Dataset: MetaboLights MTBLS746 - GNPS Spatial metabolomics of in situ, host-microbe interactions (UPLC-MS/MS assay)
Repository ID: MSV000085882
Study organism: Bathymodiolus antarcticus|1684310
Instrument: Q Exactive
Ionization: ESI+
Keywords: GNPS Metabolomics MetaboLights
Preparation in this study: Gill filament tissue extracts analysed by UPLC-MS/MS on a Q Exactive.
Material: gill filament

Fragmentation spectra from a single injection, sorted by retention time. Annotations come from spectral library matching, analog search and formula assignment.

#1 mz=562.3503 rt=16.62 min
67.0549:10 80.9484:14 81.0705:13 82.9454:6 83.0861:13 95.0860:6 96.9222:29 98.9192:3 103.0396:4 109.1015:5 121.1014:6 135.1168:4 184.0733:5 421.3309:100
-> Composition C28H53NO8P+; not identified further. Likely class: Glycerophospholipids.
Peak formulas, by exact mass: 67.0549 = C5H7+; 81.0705 = C6H9+; 83.0861 = C6H11+; 95.0860 = C7H11+; 103.0396 = C4H7O3+; 109.1015 = C8H13+; 121.1014 = C9H13+; 135.1168 = C10H15+; 184.0733 = C5H15NO4P+; 421.3309 = C26H45O4+

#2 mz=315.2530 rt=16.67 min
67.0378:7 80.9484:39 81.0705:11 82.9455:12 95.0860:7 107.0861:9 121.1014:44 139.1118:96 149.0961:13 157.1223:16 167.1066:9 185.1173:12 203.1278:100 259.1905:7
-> C18H35O4+; most likely C18H34O4 as [M+H]+. No structure assigned. Likely class: Fatty Acyls.
Structure candidates for C18H34O4 [M+H]+, most likely first: Dibutyl sebacate, CCCCOC(=O)CCCCCCCCC(=O)OCCCC: 28%; bis(2-methylpropyl) decanedioate, CC(C)COC(=O)CCCCCCCCC(=O)OCC(C)C: 6%; 1-O-butyl 10-O-(2-methylpropyl) decanedioate, CCCCOC(=O)CCCCCCCCC(=O)OCC(C)C: 3%; not listed: 63%
Peak formulas, by exact mass: 81.0705 = C6H9+; 95.0860 = C7H11+; 107.0861 = C8H11+; 121.1014 = C9H13+; 139.1118 = C9H15O+; 149.0961 = C10H13O+; 157.1223 = C9H17O2+; 167.1066 = C10H15O2+; 185.1173 = C10H17O3+; 203.1278 = C10H19O4+; 259.1905 = C14H27O4+ loss of C4H8

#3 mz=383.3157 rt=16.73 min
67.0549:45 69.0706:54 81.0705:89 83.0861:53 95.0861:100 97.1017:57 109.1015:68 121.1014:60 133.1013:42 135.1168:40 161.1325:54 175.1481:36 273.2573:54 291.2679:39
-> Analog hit: MG 18:1 | [M+H]+ | delta +26.0157 | +C2H2. 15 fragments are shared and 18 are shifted. Ion C23H43O4+, neutral C23H42O4. Reads as C2H2 more (two carbons and a double bond). Treat the relationship as a lead only.
Peak formulas, by exact mass: 67.0549 = C5H7+; 69.0706 = C5H9+; 81.0705 = C6H9+; 83.0861 = C6H11+; 95.0861 = C7H11+; 97.1017 = C7H13+; 109.1015 = C8H13+; 121.1014 = C9H13+; 133.1013 = C10H13+; 135.1168 = C10H15+; 161.1325 = C12H17+; 175.1481 = C13H19+

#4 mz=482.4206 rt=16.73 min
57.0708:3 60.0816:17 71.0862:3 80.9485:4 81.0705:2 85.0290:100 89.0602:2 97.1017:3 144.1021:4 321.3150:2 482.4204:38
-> CAR 22:1, C29H55NO4, [M+H]+; acylcarnitine by its class-specific fragments. Double-bond position and branching are not determined.
Peak formulas, by exact mass: 60.0816 = C3H10N+; 85.0290 = C4H5O2+; 482.4204 = precursor

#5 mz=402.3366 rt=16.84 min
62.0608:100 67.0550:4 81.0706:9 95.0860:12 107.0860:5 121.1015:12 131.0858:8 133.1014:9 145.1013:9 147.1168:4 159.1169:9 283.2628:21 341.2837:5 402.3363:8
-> Fragments are those of a N-acylethanolamine. Mass fits NAE 24:5, C26H43NO2, as [M+H]+.
Peak formulas, by exact mass: 62.0608 = C2H8NO+; 67.0550 = C5H7+; 81.0706 = C6H9+; 95.0860 = C7H11+; 107.0860 = C8H11+; 121.1015 = C9H13+; 131.0858 = C10H11+; 133.1014 = C10H13+; 145.1013 = C11H13+; 147.1168 = C11H15+; 159.1169 = C12H15+; 341.2837 = C24H37O+ loss of C2H7NO; 402.3363 = precursor

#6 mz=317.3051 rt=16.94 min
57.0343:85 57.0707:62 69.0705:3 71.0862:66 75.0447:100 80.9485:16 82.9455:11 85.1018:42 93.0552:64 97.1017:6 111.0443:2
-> C19H40O3, [M+H]+: MG O-16:0 or an isomer (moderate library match). The spectrum gives chain length, not branching or attachment site.
Peak formulas, by exact mass: 57.0343 = C3H5O+; 57.0707 = C4H9+; 69.0705 = C5H9+; 71.0862 = C5H11+; 75.0447 = C3H7O2+; 85.1018 = C6H13+; 93.0552 = C3H9O3+; 97.1017 = C7H13+

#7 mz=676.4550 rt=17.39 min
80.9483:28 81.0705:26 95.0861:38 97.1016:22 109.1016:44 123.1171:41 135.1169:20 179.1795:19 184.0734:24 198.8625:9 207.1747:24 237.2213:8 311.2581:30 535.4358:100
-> Composition C35H67NO9P+; not identified further. Likely class: Glycerophospholipids.
Peak formulas, by exact mass: 81.0705 = C6H9+; 95.0861 = C7H11+; 97.1016 = C7H13+; 109.1016 = C8H13+; 123.1171 = C9H15+; 135.1169 = C10H15+; 179.1795 = C13H23+; 184.0734 = C5H15NO4P+; 207.1747 = C14H23O+; 237.2213 = C16H29O+; 311.2581 = C19H35O3+; 535.4358 = C33H59O5+

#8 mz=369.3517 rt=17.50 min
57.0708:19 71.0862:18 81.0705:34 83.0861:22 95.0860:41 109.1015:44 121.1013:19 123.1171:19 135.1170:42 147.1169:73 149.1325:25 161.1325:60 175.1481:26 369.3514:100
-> Composition C27H45+; not identified further. Likely class: Steroids and steroid derivatives.
Peak formulas, by exact mass: 57.0708 = C4H9+; 71.0862 = C5H11+; 81.0705 = C6H9+; 83.0861 = C6H11+; 95.0860 = C7H11+; 109.1015 = C8H13+; 121.1013 = C9H13+; 123.1171 = C9H15+; 135.1170 = C10H15+; 147.1169 = C11H15+; 149.1325 = C11H17+; 161.1325 = C12H17+; 175.1481 = C13H19+; 369.3514 = precursor

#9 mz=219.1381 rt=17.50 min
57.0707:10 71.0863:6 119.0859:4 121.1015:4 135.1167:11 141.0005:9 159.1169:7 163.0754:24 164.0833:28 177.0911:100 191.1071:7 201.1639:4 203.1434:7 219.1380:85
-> Composition C14H19O2+; not identified further.
Peak formulas, by exact mass: 57.0707 = C4H9+; 71.0863 = C5H11+; 135.1167 = C10H15+ loss of C4H4O2; 159.1169 = C12H15+ loss of C2H4O2; 163.0754 = C10H11O2+ loss of C4H8; 164.0833 = C10H12O2+•; 177.0911 = C11H13O2+ loss of C3H6; 191.1071 = C12H15O2+ loss of C2H4; 219.1380 = precursor

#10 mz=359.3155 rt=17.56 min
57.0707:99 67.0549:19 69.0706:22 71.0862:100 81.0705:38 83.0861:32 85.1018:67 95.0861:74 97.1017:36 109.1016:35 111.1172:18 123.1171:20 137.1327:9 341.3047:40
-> C21H42O4, seen as [M+H]+: MG 18:0.
Peak formulas, by exact mass: 57.0707 = C4H9+; 67.0549 = C5H7+; 69.0706 = C5H9+; 71.0862 = C5H11+; 81.0705 = C6H9+; 83.0861 = C6H11+; 85.1018 = C6H13+; 95.0861 = C7H11+; 97.1017 = C7H13+; 109.1016 = C8H13+; 111.1172 = C8H15+; 123.1171 = C9H15+; 137.1327 = C10H17+

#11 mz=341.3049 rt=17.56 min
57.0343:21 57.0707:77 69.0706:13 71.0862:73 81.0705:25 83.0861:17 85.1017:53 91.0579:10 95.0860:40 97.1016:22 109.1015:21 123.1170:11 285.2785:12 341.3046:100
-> Composition C21H41O3+; not identified further. Likely class: Glycerolipids.
Peak formulas, by exact mass: 57.0343 = C3H5O+; 57.0707 = C4H9+; 69.0706 = C5H9+; 71.0862 = C5H11+; 81.0705 = C6H9+; 83.0861 = C6H11+; 85.1017 = C6H13+; 95.0860 = C7H11+; 97.1016 = C7H13+; 109.1015 = C8H13+; 123.1170 = C9H15+; 341.3046 = precursor

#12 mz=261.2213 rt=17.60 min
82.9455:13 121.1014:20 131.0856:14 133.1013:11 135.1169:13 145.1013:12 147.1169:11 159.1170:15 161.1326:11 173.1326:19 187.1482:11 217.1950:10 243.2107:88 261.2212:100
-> Composition C18H29O+; not identified further. Likely class: Fatty Acyls.
Peak formulas, by exact mass: 121.1014 = C9H13+; 131.0856 = C10H11+; 133.1013 = C10H13+; 135.1169 = C10H15+; 145.1013 = C11H13+; 147.1169 = C11H15+; 159.1170 = C12H15+; 161.1326 = C12H17+; 173.1326 = C13H17+ loss of C5H12O; 187.1482 = C14H19+ loss of C4H10O; 217.1950 = C16H25+ loss of C2H4O; 243.2107 = C18H27+ loss of H2O; 261.2212 = precursor

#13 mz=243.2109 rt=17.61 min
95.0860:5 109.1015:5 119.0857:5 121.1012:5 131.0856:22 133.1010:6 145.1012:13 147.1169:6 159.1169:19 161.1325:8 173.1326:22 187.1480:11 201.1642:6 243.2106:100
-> Composition C18H27+; not identified further. May be an in-source fragment of 12.
Peak formulas, by exact mass: 95.0860 = C7H11+; 109.1015 = C8H13+; 119.0857 = C9H11+; 121.1012 = C9H13+; 131.0856 = C10H11+; 133.1010 = C10H13+; 145.1012 = C11H13+ loss of C7H14; 147.1169 = C11H15+ loss of C7H12; 159.1169 = C12H15+ loss of C6H12; 161.1325 = C12H17+ loss of C6H10; 173.1326 = C13H17+ loss of C5H10; 187.1480 = C14H19+ loss of C4H8; 201.1642 = C15H21+ loss of C3H6; 243.2106 = precursor

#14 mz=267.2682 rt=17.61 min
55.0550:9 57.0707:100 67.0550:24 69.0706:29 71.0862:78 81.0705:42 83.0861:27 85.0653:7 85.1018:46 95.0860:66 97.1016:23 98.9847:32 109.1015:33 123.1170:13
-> Composition C18H35O+; not identified further. Likely class: Fatty Acyls.
Peak formulas, by exact mass: 55.0550 = C4H7+; 57.0707 = C4H9+; 67.0550 = C5H7+; 69.0706 = C5H9+; 71.0862 = C5H11+; 81.0705 = C6H9+; 83.0861 = C6H11+; 85.0653 = C5H9O+; 85.1018 = C6H13+; 95.0860 = C7H11+; 97.1016 = C7H13+; 109.1015 = C8H13+; 123.1170 = C9H15+

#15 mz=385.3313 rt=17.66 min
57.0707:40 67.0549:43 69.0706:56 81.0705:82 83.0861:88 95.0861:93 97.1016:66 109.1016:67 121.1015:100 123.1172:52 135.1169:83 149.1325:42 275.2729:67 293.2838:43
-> C23H45O4+; most likely C23H44O4 as [M+H]+. No structure assigned.
Peak formulas, by exact mass: 57.0707 = C4H9+; 67.0549 = C5H7+; 69.0706 = C5H9+; 81.0705 = C6H9+; 83.0861 = C6H11+; 95.0861 = C7H11+; 97.1016 = C7H13+; 109.1016 = C8H13+; 121.1015 = C9H13+; 123.1172 = C9H15+; 135.1169 = C10H15+; 149.1325 = C11H17+; 293.2838 = C20H37O+ loss of C3H8O3

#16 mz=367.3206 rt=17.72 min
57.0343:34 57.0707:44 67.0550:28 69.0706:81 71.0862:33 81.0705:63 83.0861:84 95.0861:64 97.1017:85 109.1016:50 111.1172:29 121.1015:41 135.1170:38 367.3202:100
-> Composition C23H43O3+; not identified further. Likely class: Glycerolipids.
Peak formulas, by exact mass: 57.0343 = C3H5O+; 57.0707 = C4H9+; 67.0550 = C5H7+; 69.0706 = C5H9+; 71.0862 = C5H11+; 81.0705 = C6H9+; 83.0861 = C6H11+; 95.0861 = C7H11+; 97.1017 = C7H13+; 109.1016 = C8H13+; 111.1172 = C8H15+; 121.1015 = C9H13+; 135.1170 = C10H15+; 367.3202 = precursor

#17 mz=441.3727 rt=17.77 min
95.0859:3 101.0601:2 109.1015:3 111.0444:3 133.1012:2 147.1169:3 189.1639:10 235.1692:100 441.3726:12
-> Composition C30H49O2+; not identified further.
Peak formulas, by exact mass: 189.1639 = C14H21+; 235.1692 = C15H23O2+; 441.3726 = precursor

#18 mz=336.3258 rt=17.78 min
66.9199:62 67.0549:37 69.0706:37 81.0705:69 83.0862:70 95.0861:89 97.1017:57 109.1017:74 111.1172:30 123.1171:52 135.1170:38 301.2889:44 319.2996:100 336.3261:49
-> C22H42NO+; most likely C22H41NO as [M+H]+. No structure assigned.
Peak formulas, by exact mass: 67.0549 = C5H7+; 69.0706 = C5H9+; 81.0705 = C6H9+; 83.0862 = C6H11+; 95.0861 = C7H11+; 97.1017 = C7H13+; 109.1017 = C8H13+; 111.1172 = C8H15+; 123.1171 = C9H15+; 135.1170 = C10H15+; 301.2889 = C22H37+ loss of H2O + NH3; 319.2996 = C22H39O+ loss of NH3; 336.3261 = precursor

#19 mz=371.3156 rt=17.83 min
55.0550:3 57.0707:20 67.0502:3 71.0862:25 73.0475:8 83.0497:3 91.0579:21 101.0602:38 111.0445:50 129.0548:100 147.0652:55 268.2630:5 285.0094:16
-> C22H42O4, [M+H]+: Di(2-ethylhexyl) adipate or an isomer (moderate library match). CCCCC(CC)COC(=O)CCCCC(=O)OCC(CC)CCCC. (Lipids and lipid-like molecules > Fatty Acyls).
Peak formulas, by exact mass: 55.0550 = C4H7+; 57.0707 = C4H9+; 71.0862 = C5H11+; 83.0497 = C5H7O+; 101.0602 = C5H9O2+; 111.0445 = C6H7O2+; 129.0548 = C6H9O3+; 147.0652 = C6H11O4+

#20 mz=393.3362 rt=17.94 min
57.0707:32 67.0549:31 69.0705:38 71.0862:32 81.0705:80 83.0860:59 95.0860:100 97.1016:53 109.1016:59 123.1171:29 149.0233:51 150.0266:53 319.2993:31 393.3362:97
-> Composition C25H45O3+; not identified further. Likely class: Glycerolipids.
Peak formulas, by exact mass: 57.0707 = C4H9+; 67.0549 = C5H7+; 69.0705 = C5H9+; 71.0862 = C5H11+; 81.0705 = C6H9+; 83.0860 = C6H11+; 95.0860 = C7H11+; 97.1016 = C7H13+; 109.1016 = C8H13+; 123.1171 = C9H15+; 393.3362 = precursor

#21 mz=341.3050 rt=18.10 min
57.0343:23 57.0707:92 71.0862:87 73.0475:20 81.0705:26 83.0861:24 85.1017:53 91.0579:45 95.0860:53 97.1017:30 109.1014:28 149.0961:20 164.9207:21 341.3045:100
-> Composition C21H41O3+; not identified further. Likely class: Glycerolipids.
Peak formulas, by exact mass: 57.0343 = C3H5O+; 57.0707 = C4H9+; 71.0862 = C5H11+; 81.0705 = C6H9+; 83.0861 = C6H11+; 85.1017 = C6H13+; 95.0860 = C7H11+; 97.1017 = C7H13+; 109.1014 = C8H13+; 149.0961 = C10H13O+; 341.3045 = precursor

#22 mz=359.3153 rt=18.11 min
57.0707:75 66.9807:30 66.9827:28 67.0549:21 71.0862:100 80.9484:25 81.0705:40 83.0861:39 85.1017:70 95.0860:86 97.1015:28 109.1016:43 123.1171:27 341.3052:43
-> C21H42O4, [M+H]+: MG 18:0 or an isomer (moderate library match). Branching and the place of the chain on the backbone are not determined. Compound class: monoacylglycerol.
Peak formulas, by exact mass: 57.0707 = C4H9+; 67.0549 = C5H7+; 71.0862 = C5H11+; 81.0705 = C6H9+; 83.0861 = C6H11+; 85.1017 = C6H13+; 95.0860 = C7H11+; 97.1015 = C7H13+; 109.1016 = C8H13+; 123.1171 = C9H15+; 341.3052 = C21H41O3+ loss of H2O

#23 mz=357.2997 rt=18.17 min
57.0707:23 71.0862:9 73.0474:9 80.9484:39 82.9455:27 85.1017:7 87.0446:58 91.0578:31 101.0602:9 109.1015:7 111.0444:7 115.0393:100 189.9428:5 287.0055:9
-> Composition C21H41O4+; not identified further. Likely class: Fatty Acyls.
Peak formulas, by exact mass: 57.0707 = C4H9+; 71.0862 = C5H11+; 85.1017 = C6H13+; 87.0446 = C4H7O2+; 101.0602 = C5H9O2+; 109.1015 = C8H13+; 111.0444 = C6H7O2+; 115.0393 = C5H7O3+

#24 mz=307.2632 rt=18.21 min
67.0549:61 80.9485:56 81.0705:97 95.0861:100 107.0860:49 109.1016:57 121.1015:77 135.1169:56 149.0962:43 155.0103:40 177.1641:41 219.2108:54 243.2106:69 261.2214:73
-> Level 3: C20H34O2 | [M+H]+ | FA 18:3 ethyl ester or isomer.
Peak formulas, by exact mass: 81.0705 = C6H9+; 95.0861 = C7H11+; 107.0860 = C8H11+; 109.1016 = C8H13+; 121.1015 = C9H13+; 135.1169 = C10H15+; 149.0962 = C10H13O+; 177.1641 = C13H21+; 219.2108 = C16H27+ loss of C4H8O2; 243.2106 = C18H27+ loss of C2H8O2; 261.2214 = C18H29O+ loss of C2H6O

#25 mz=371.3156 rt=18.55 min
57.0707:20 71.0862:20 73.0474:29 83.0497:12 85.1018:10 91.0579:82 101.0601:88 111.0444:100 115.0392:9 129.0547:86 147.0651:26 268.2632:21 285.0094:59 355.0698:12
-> C22H42O4, [M+H]+: Di(2-ethylhexyl) adipate or an isomer (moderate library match). CCCCC(CC)COC(=O)CCCCC(=O)OCC(CC)CCCC. Compound class: Lipids and lipid-like molecules > Fatty Acyls.
Peak formulas, by exact mass: 57.0707 = C4H9+; 71.0862 = C5H11+; 83.0497 = C5H7O+; 101.0601 = C5H9O2+; 111.0444 = C6H7O2+; 129.0547 = C6H9O3+; 147.0651 = C6H11O4+

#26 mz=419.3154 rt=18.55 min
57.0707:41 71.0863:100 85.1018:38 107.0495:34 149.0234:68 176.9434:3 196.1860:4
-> Composition C26H43O4+; not identified further. Likely class: Benzene and substituted derivatives.
Peak formulas, by exact mass: 57.0707 = C4H9+; 71.0863 = C5H11+; 85.1018 = C6H13+; 107.0495 = C7H7O+; 149.0234 = C8H5O3+

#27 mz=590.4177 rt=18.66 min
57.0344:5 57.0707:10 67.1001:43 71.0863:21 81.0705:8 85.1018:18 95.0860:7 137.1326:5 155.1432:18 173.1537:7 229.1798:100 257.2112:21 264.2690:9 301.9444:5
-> Composition C31H61NO7P+; not identified further. Likely class: Glycerophospholipids.
Peak formulas, by exact mass: 57.0344 = C3H5O+; 57.0707 = C4H9+; 71.0863 = C5H11+; 81.0705 = C6H9+; 85.1018 = C6H13+; 95.0860 = C7H11+; 137.1326 = C10H17+; 155.1432 = C10H19O+; 173.1537 = C10H21O2+; 229.1798 = C13H25O3+; 257.2112 = C15H29O3+; 264.2690 = C18H34N+

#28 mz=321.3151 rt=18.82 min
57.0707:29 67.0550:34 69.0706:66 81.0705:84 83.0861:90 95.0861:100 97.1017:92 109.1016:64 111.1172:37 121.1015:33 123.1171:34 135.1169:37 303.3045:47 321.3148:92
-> Composition C22H41O+; not identified further. Likely class: Fatty Acyls.
Peak formulas, by exact mass: 57.0707 = C4H9+; 67.0550 = C5H7+; 69.0706 = C5H9+; 81.0705 = C6H9+; 83.0861 = C6H11+; 95.0861 = C7H11+; 97.1017 = C7H13+; 109.1016 = C8H13+; 111.1172 = C8H15+; 121.1015 = C9H13+; 123.1171 = C9H15+; 135.1169 = C10H15+; 303.3045 = C22H39+ loss of H2O; 321.3148 = precursor

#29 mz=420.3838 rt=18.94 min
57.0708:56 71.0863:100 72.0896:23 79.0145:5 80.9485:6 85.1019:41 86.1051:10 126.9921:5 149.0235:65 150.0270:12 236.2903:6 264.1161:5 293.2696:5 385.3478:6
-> Composition C27H50NO2+; not identified further.
Structure candidates for C27H46O2 [M+NH4]+, most likely first: 21-phenyl heneicosanoic acid, O=C(O)CCCCCCCCCCCCCCCCCCCCc1ccccc1: 15%; not listed: 85%
Peak formulas, by exact mass: 57.0708 = C4H9+; 71.0863 = C5H11+; 85.1019 = C6H13+; 385.3478 = C27H45O+ loss of H2O + NH3

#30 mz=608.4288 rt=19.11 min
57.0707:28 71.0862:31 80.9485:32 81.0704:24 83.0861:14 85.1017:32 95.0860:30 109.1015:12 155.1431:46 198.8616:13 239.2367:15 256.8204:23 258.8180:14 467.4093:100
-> Composition C31H63NO8P+; not identified further. Likely class: Glycerophospholipids.
Peak formulas, by exact mass: 57.0707 = C4H9+; 71.0862 = C5H11+; 81.0704 = C6H9+; 83.0861 = C6H11+; 85.1017 = C6H13+; 95.0860 = C7H11+; 109.1015 = C8H13+; 155.1431 = C10H19O+; 467.4093 = C29H55O4+
